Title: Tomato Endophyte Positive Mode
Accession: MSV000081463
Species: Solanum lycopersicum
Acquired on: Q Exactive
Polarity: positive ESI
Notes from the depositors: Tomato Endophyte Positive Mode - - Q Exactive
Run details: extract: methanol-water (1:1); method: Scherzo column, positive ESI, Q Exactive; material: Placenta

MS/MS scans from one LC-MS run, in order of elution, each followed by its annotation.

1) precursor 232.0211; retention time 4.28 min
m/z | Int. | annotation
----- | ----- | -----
86.0061 | 5.0 | C3H4NS+
86.0967 | 3.2 | 
88.0395 | 4.9 | C3H6NO2+
103.0326 | 5.5 | C3H7N2S+
127.0325 | 38.1 | C5H7N2S+
173.0382 | 8.7 | C6H9N2O2S+
186.0156 | 75.4 | C6H8N3S2+
232.0212 | 100.0 | C7H10N3O2S2+ precursor
C7H10N3O2S2+; most likely C7H9N3O2S2 as [M+H]+. No structure assigned.
Candidates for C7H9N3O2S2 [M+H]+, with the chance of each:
- O=C(O)C1CSC(N2CCNC2=S)=N1 (in silico): 13%
- O=C(O)C1CSC(NC2=NCCS2)=N1 (in silico): 3%
- something else: 84%

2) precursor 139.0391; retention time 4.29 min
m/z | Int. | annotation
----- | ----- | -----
81.0338 | 12.2 | C5H5O+
83.0494 | 20.3 | C5H7O+
93.0700 | 6.8 | 
94.0652 | 5.2 | 
95.0493 | 6.2 | C6H7O+
97.0286 | 33.1 | C5H5O2+
97.0649 | 4.2 | 
111.0080 | 4.1 | C5H3O3+
111.0442 | 100.0 | C6H7O2+
121.0285 | 5.6 | C7H5O2+
139.0392 | 76.8 | C7H7O3+ precursor
Composition C7H7O3+; not identified further.

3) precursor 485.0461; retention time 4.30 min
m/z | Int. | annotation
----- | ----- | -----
81.0338 | 12.9 | C5H5O+
85.0286 | 7.8 | C4H5O2+
98.9843 | 31.0 | H4O4P+
109.0286 | 100.0 | C6H5O2+
127.0391 | 9.8 | C6H7O3+
145.0497 | 6.2 | C6H9O4+
189.0549 | 7.2 | C11H9O3+
207.0056 | 5.3 | C6H8O6P+
243.0267 | 9.3 | C6H12O8P+
Composition C12H23O16P2+; not identified further.
Candidates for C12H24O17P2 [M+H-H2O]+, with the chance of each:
- O=P(O)(O)OCC1OC(OC2C(COP(=O)(O)O)OC(O)C(O)C2O)C(O)C(O)C1O: 14%
- O=P(O)(O)OCC1OC(OP(=O)(O)OCC2OC(O)C(O)C(O)C2O)C(O)C(O)C1O: 10%
- something else: 76%

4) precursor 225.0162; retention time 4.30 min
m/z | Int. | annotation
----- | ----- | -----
81.0337 | 43.4 | C5H5O+
85.0285 | 4.1 | C4H5O2+
97.0286 | 4.2 | C5H5O2+
98.9843 | 47.3 | H4O4P+
99.0442 | 10.7 | C5H7O2+
109.0286 | 100.0 | C6H5O2+
127.0391 | 42.3 | C6H7O3+
179.0342 | 7.5 | 
207.0058 | 8.3 | C6H8O6P+
225.0164 | 36.6 | C6H10O7P+ precursor
Composition C6H10O7P+; not identified further.
Candidates, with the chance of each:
- O=P1(O)OCC2OC(O)C(O)C(O)C2O1 as [M+H-H2O]+: 6%
- O=C1C=CC(C(O)COP(=O)(O)O)O1 as [M+H]+: 4%
- O=C1COP(=O)(O)OCC(O)C(O)C1O as [M+H-H2O]+: 4%
- something else: 86%

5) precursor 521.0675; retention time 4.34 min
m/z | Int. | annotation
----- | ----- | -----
81.0338 | 6.1 | C5H5O+
85.0286 | 23.5 | C4H5O2+
97.0286 | 5.5 | C5H5O2+
98.9843 | 100.0 | H4O4P+
109.0286 | 57.4 | C6H5O2+
127.0392 | 21.7 | C6H7O3+
145.0498 | 23.7 | C6H9O4+
207.0053 | 4.9 | C6H8O6P+
225.0164 | 8.8 | C6H10O7P+
243.0268 | 58.3 | C6H12O8P+
261.0371 | 7.7 | C6H14O9P+
447.3491 | 4.8 | 
Composition C12H27O18P2+; not identified further.

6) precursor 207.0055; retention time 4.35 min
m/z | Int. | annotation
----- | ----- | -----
81.0338 | 44.6 | C5H5O+
98.9843 | 6.9 | H4O4P+
99.0442 | 5.4 | C5H7O2+
109.0286 | 100.0 | C6H5O2+
127.0391 | 6.7 | C6H7O3+
143.0535 | 4.0 | 
161.0639 | 6.5 | 
207.0060 | 4.1 | C6H8O6P+ precursor
Composition C6H8O6P+; not identified further.

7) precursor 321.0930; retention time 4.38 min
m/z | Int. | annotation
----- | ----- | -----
74.0240 | 17.7 | C2H4NO2+
84.0446 | 77.0 | C4H6NO+
85.0287 | 17.4 | C4H5O2+
86.0602 | 15.2 | C4H8NO+
96.0445 | 17.4 | C5H6NO+
98.0602 | 14.0 | C5H8NO+
102.0551 | 6.7 | C4H8NO2+
112.0760 | 6.7 | C6H10NO+
114.0551 | 25.5 | C5H8NO2+
122.0600 | 12.0 | C7H8NO+
124.0756 | 8.0 | C7H10NO+
126.0551 | 47.9 | C6H8NO2+
130.0501 | 86.6 | C5H8NO3+
140.0707 | 31.5 | C7H10NO2+
142.0502 | 21.8 | C6H8NO3+
150.0553 | 53.0 | C8H8NO2+
152.0708 | 23.7 | C8H10NO2+
168.0658 | 80.0 | C8H10NO3+
172.0605 | 20.5 | C7H10NO4+
186.0760 | 10.1 | C8H12NO4+
196.0607 | 100.0 | C9H10NO4+
214.0715 | 47.6 | C9H12NO5+
242.0663 | 19.3 | C10H12NO6+
258.0604 | 13.5 | C10H12NO7+
275.0880 | 7.3 | C10H15N2O7+
286.0558 | 34.7 | C11H12NO8+
304.0659 | 5.7 | C11H14NO9+
321.0948 | 16.8 | C11H17N2O9+ precursor
Composition C11H17N2O9+; not identified further.

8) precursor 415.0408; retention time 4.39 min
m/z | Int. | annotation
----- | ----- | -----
97.0286 | 10.4 | C5H5O2+
98.9843 | 100.0 | H4O4P+
99.0442 | 12.3 | C5H7O2+
109.0286 | 12.6 | C6H5O2+
127.0391 | 7.2 | C6H7O3+
145.0497 | 12.9 | C6H9O4+
173.0212 | 32.2 | C3H10O6P+
243.0266 | 4.4 | C6H12O8P+
C9H21O14P2+; most likely C9H20O14P2 as [M+H]+. No structure assigned.
Candidates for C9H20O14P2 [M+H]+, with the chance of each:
- O=P(O)(O)OC1C(O)C(O)C(OP(=O)(O)OCC(O)CO)C(O)C1O: 18%
- O=P(O)(O)OCC(O)COC1OC(COP(=O)(O)O)C(O)C(O)C1O (in silico): 3%
- something else: 79%

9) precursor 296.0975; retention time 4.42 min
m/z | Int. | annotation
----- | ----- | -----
84.0446 | 50.4 | C4H6NO+
85.0286 | 21.1 | C4H5O2+
98.0601 | 12.1 | C5H8NO+
102.0551 | 51.4 | C4H8NO2+
114.0551 | 9.0 | C5H8NO2+
120.0656 | 8.4 | C4H10NO3+
122.0601 | 7.8 | C7H8NO+
126.0551 | 42.5 | C6H8NO2+
130.0501 | 42.7 | C5H8NO3+
136.0620 | 76.9 | 
144.0656 | 7.8 | C6H10NO3+
148.0606 | 84.7 | C5H10NO4+
150.0551 | 12.3 | C8H8NO2+
156.0656 | 8.6 | C7H10NO3+
166.0713 | 11.4 | C5H12NO5+
168.0658 | 12.7 | C8H10NO3+
172.0606 | 9.4 | C7H10NO4+
178.0502 | 10.5 | C9H8NO3+
184.0608 | 13.4 | C8H10NO4+
186.0763 | 22.6 | C8H12NO4+
190.0712 | 20.0 | C7H12NO5+
196.0607 | 15.3 | C9H10NO4+
212.0556 | 12.5 | C9H10NO5+
214.0715 | 10.9 | C9H12NO5+
232.0820 | 16.2 | C9H14NO6+
242.0662 | 10.4 | C10H12NO6+
250.0923 | 73.5 | C9H16NO7+
296.0975 | 100.0 | C10H18NO9+ precursor
Composition C10H18NO9+; not identified further. This ion alone may not settle the call.

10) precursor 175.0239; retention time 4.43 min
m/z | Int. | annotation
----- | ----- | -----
87.0078 | 14.6 | C3H3O3+
100.9885 | 5.2 | 
111.0078 | 70.4 | C5H3O3+
115.0027 | 11.8 | C4H3O4+
129.0184 | 100.0 | C5H5O4+
139.0027 | 90.3 | 
157.0135 | 17.2 | C6H5O5+
Composition C6H7O6+; not identified further. Possibly formed in the source.

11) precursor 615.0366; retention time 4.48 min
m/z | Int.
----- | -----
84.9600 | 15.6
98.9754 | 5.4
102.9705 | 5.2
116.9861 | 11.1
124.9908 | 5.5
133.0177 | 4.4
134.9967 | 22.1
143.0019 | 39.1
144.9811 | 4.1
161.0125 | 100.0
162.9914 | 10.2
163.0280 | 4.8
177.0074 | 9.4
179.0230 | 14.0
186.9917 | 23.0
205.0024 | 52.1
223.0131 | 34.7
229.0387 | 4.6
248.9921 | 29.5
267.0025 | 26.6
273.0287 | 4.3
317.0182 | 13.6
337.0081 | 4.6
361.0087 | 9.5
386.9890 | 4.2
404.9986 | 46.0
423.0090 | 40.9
Not annotated.

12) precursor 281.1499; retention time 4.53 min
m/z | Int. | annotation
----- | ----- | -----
72.0812 | 100.0 | C4H10N+ valine immonium
119.0494 | 4.4 | C8H7O+
136.0759 | 39.5 | C8H10NO+ tyrosine immonium
165.0549 | 7.7 | C9H9O3+
182.0815 | 14.9 | C9H12NO3+
281.1494 | 4.1 | C14H21N2O4+ precursor
[M+H]+, C14H20N2O4, CC(C)C(N)C(=O)NC(Cc1ccc(O)cc1)C(=O)O, Val-Tyr [level 2]

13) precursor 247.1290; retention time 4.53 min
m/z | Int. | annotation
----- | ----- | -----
86.0967 | 100.0 | C5H12N+
88.0395 | 63.0 | C3H6NO2+
98.0238 | 5.3 | C4H4NO2+
98.9843 | 33.0 | 
104.0529 | 8.2 | 
110.0239 | 14.1 | C5H4NO2+
113.1075 | 9.3 | C6H13N2+
116.0708 | 12.5 | C5H10NO2+
132.1021 | 64.3 | C6H14NO2+
141.1024 | 31.1 | C7H13N2O+
156.1023 | 5.9 | C8H14NO2+
166.0866 | 26.1 | C9H12NO2+
173.0212 | 10.0 | 
174.0917 | 9.6 | 
183.1131 | 9.7 | C9H15N2O2+
184.0765 | 4.3 | 
184.0966 | 4.6 | C9H14NO3+
187.1081 | 17.5 | C8H15N2O3+
200.0706 | 5.9 | 
201.1236 | 47.9 | C9H17N2O3+
212.0921 | 22.4 | C10H14NO4+
218.0819 | 8.8 | 
229.1187 | 7.0 | C10H17N2O4+
230.0815 | 6.4 | 
247.1296 | 8.5 | C10H19N2O5+ precursor
[M+H]+ of C10H18N2O5. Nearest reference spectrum aspartylleucine, CC(C)CC(NC(=O)C(N)CC(=O)O)C(=O)O; the fit is partial, so an isomer is as likely.

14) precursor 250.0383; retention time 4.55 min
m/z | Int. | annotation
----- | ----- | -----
100.0395 | 7.7 | C4H6NO2+
112.0218 | 23.2 | C5H6NS+
128.0344 | 9.2 | C5H6NO3+
140.0166 | 22.1 | C6H6NOS+
158.0274 | 16.9 | C6H8NO2S+
186.0223 | 100.0 | C7H8NO3S+
204.0330 | 29.2 | C7H10NO4S+
250.0384 | 11.0 | C8H12NO6S+ precursor
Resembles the [M+H]+ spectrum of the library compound (O=C(O)CCC(NC(CS)C(=O)O)C(=O)O, m/z 252.0536); the precursor differs by -H2. 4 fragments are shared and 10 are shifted. Formula C8H11NO6S, [M+H]+. Most simply two fewer hydrogens (one more ring or double bond), position undetermined. Treat the relationship as a lead only.

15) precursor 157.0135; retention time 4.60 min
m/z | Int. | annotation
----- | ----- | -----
111.0079 | 100.0 | C5H3O3+
129.0184 | 16.9 | C5H5O4+
139.0028 | 63.8 | 
157.0138 | 4.2 | C6H5O5+ precursor
Composition C6H5O5+; not identified further. Possibly formed in the source.

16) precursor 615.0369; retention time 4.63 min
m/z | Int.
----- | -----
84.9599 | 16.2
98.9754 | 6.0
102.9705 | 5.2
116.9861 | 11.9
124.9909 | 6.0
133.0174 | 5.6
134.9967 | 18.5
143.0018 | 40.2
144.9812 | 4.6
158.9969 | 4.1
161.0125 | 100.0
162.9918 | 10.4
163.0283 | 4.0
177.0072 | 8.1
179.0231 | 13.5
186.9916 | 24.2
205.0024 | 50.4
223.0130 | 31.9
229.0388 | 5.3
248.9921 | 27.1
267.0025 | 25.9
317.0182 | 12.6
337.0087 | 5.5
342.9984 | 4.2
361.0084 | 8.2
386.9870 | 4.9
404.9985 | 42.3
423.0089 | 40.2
Unknown.

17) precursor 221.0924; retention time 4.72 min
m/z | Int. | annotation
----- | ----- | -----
98.0128 | 7.0 | 
111.0023 | 11.8 | 
120.0075 | 7.4 | 
130.0654 | 32.7 | C9H8N+
132.0446 | 20.9 | C8H6NO+
134.0052 | 5.0 | 
143.0106 | 6.5 | 
156.9973 | 8.8 | 
157.0765 | 17.7 | C10H9N2+
158.0605 | 61.6 | C10H8NO+
166.0027 | 6.6 | 
175.0870 | 100.0 | C10H11N2O+
177.0072 | 4.1 | 
179.9999 | 5.0 | 
189.0056 | 12.5 | 
204.0661 | 4.6 | C11H10NO3+
221.0936 | 22.1 | C11H13N2O3+ precursor
C11H13N2O3+; most likely C11H12N2O3 as [M+H]+. No structure assigned.
Candidates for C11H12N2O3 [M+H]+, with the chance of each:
- Oxindolylalanine, NC(CC1C(=O)Nc2ccccc21)C(=O)O: 56%
- O=C(O)C1CC2c3ccccc3NOC2N1: 4%
- 2-(3-amino-2-oxo-3,4-dihydro-1H-quinolin-4-yl)acetic acid, NC1C(=O)Nc2ccccc2C1CC(=O)O: 4%
- O=C(O)C1CC2(O)c3ccccc3NC2N1: 3%
- something else: 33%

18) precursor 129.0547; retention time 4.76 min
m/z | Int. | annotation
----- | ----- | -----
83.0495 | 15.2 | C5H7O+
84.0446 | 8.3 | 
87.0079 | 100.0 | C3H3O3+
105.0184 | 7.1 | 
111.0444 | 9.8 | C6H7O2+
129.0549 | 39.0 | C6H9O3+ precursor
Composition C6H9O3+; not identified further.

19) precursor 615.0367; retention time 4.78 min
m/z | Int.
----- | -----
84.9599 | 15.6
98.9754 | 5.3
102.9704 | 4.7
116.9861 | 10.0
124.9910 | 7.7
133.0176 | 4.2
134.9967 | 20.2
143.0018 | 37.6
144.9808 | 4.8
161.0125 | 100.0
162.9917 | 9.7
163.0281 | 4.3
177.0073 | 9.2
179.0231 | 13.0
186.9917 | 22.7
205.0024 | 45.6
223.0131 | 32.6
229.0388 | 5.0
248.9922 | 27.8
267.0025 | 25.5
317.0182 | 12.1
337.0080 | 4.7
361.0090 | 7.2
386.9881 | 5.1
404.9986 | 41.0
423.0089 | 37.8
Unknown.

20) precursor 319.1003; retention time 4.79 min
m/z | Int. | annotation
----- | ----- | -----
75.0444 | 1.5 | C3H7O2+
84.9600 | 4.3 | 
85.0285 | 2.0 | C4H5O2+
93.0548 | 1.9 | C3H9O3+
102.9702 | 1.4 | 
109.0287 | 1.4 | C6H5O2+
116.9862 | 1.8 | 
127.0393 | 2.0 | C6H7O3+
134.9966 | 4.0 | 
143.0019 | 7.2 | 
147.0238 | 2.0 | 
157.0476 | 26.0 | C5H10NaO4+
160.0139 | 1.5 | 
161.0125 | 20.1 | 
162.9916 | 2.2 | 
163.0188 | 1.9 | 
177.0069 | 2.2 | 
179.0230 | 2.8 | 
185.0425 | 4.8 | C6H10NaO5+
186.9915 | 1.7 | 
203.0529 | 8.4 | C6H12NaO6+
205.0021 | 4.8 | 
223.0125 | 5.3 | 
229.0291 | 2.2 | 
248.9920 | 1.9 | 
267.0024 | 1.9 | 
273.0947 | 25.9 | C10H18NaO7+
319.1004 | 100.0 | C11H20NaO9+ precursor
C11H20NaO9+; most likely C11H20O9 as [M+Na]+. No structure assigned.

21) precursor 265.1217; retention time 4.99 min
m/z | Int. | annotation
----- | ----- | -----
86.9901 | 6.4 | C3H3OS+
116.0167 | 55.4 | C4H6NOS+
130.0501 | 5.7 | C5H8NO3+
144.0117 | 33.0 | C5H6NO2S+
145.0685 | 6.5 | C7H13OS+
162.0223 | 100.0 | C5H8NO3S+
177.0549 | 5.0 | 
248.0956 | 28.8 | C10H18NO4S+
Composition C10H21N2O4S+; not identified further.
Candidates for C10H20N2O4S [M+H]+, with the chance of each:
- 3-methylbutanol-cysteinylglycinezwitterion, CC(C)(CCO)SCC(N)C(=O)NCC(=O)O: 17%
- something else: 83%

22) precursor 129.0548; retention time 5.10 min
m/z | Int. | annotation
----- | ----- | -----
83.0494 | 22.1 | C5H7O+
83.0606 | 4.8 | 
83.0688 | 10.2 | 
84.0445 | 15.3 | 
84.0811 | 5.3 | 
87.0079 | 100.0 | C3H3O3+
101.0600 | 9.7 | C5H9O2+
105.0184 | 7.1 | 
111.0442 | 15.3 | C6H7O2+
129.0548 | 56.6 | C6H9O3+ precursor
Composition C6H9O3+; not identified further.
Candidates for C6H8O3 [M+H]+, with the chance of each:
- 6-methyloxane-2,4-dione, CC1CC(=O)CC(=O)O1: 9%
- 2-ethyl-3-hydroxy-2H-furan-5-one, CCC1OC(=O)C=C1O: 5%
- something else: 86%
